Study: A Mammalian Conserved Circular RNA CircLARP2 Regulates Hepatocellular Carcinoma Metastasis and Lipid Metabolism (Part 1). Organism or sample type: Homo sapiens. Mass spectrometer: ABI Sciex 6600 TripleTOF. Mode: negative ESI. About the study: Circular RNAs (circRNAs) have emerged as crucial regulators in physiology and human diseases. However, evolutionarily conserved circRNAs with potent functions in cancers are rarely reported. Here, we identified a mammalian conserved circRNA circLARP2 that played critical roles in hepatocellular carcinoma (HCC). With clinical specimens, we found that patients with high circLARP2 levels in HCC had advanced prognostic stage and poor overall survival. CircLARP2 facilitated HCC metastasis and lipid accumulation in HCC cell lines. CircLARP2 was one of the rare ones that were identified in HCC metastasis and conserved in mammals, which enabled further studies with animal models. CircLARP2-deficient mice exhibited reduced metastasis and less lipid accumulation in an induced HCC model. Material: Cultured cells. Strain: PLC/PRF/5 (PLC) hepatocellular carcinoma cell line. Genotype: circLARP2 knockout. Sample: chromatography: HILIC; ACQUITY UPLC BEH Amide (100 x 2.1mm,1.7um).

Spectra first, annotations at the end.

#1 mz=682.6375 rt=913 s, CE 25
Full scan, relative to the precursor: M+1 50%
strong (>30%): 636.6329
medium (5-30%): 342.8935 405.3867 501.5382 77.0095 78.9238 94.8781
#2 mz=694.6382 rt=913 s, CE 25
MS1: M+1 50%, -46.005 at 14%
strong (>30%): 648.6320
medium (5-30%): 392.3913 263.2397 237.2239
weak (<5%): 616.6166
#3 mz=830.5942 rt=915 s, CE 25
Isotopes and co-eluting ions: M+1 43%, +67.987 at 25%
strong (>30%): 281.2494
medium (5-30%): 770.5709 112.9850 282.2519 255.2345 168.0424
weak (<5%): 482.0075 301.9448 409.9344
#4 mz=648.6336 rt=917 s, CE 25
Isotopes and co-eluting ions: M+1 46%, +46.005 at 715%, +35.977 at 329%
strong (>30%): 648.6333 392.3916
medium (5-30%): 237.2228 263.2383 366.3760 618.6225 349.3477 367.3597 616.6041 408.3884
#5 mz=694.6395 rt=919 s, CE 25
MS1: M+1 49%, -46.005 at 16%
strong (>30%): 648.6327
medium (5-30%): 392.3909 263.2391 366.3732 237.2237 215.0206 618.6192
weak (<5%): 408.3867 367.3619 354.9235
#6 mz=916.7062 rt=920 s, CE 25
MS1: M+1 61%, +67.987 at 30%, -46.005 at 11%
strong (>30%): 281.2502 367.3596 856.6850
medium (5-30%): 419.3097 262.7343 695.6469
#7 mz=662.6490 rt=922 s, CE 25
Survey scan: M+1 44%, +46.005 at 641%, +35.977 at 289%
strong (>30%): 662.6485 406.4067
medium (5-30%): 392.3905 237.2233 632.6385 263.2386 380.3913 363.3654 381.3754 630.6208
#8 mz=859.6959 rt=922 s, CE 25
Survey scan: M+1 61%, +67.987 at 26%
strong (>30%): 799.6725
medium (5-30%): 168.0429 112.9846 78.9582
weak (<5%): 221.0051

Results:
1 (682.6375): The ion is C42H84NO5-. Likely class: Sphingolipids.
Peaks: 636.6329 C41H82NO3- (loss of CH2O2)
2 (694.6382): The ion is C43H84NO5-. Likely class: Sphingolipids.
Peaks: 237.2239 C16H29O-; 263.2397 C18H31O-; 392.3913 C26H50NO-; 648.6320 C42H82NO3- (loss of CH2O2)
3 (830.5942): Lipid: PC 18:1_18:1 (C44H84NO8P, [M+HCOO]-).
Peaks: 255.2345 C16H31O2-; 281.2494 C18H33O2-; 770.5709 C43H81NO8P- (loss of C2H4O2)
4 (648.6336): [M-H]- of C42H83NO3. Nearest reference: Cer 42:1;O2; the fit is partial. (ceramide) Possibly an in-source product of 5.
Peaks: 237.2228 C16H29O-; 263.2383 C18H31O-; 349.3477 C24H45O-; 366.3760 C24H48NO-; 367.3597 C24H47O2-; 392.3916 C26H50NO-; 648.6333 C42H82NO3- (precursor)
5 (694.6395): The ion is C43H84NO5-. Likely class: Sphingolipids.
Peaks: 237.2237 C16H29O-; 263.2391 C18H31O-; 392.3909 C26H50NO-; 408.3867 C26H50NO2-; 648.6327 C42H82NO3- (loss of CH2O2)
6 (916.7062): Head-group and chain ions give phosphatidylcholine: PC 18:1_24:0, C50H98NO8P, [M+HCOO]-.
Peaks: 281.2502 C18H33O2-; 367.3596 C24H47O2-; 856.6850 C49H95NO8P- (loss of C2H4O2)
7 (662.6490): The ion is C43H84NO3-. Likely class: Sphingolipids.
Peaks: 237.2233 C16H29O-; 263.2386 C18H31O-; 363.3654 C25H47O-; 380.3913 C25H50NO-; 381.3754 C25H49O2-; 392.3905 C26H50NO-; 406.4067 C27H52NO-; 630.6208 C42H80NO2- (loss of CH4O); 632.6385 C42H82NO2- (loss of CH2O); 662.6485 C43H84NO3- (precursor)
8 (859.6959): SM 42:1;O2, C47H95N2O6P, [M+HCOO]-; sphingomyelin by its class-specific fragments.
Peaks: 168.0429 C4H11NO4P-; 799.6725 C46H92N2O6P- (loss of C2H4O2)
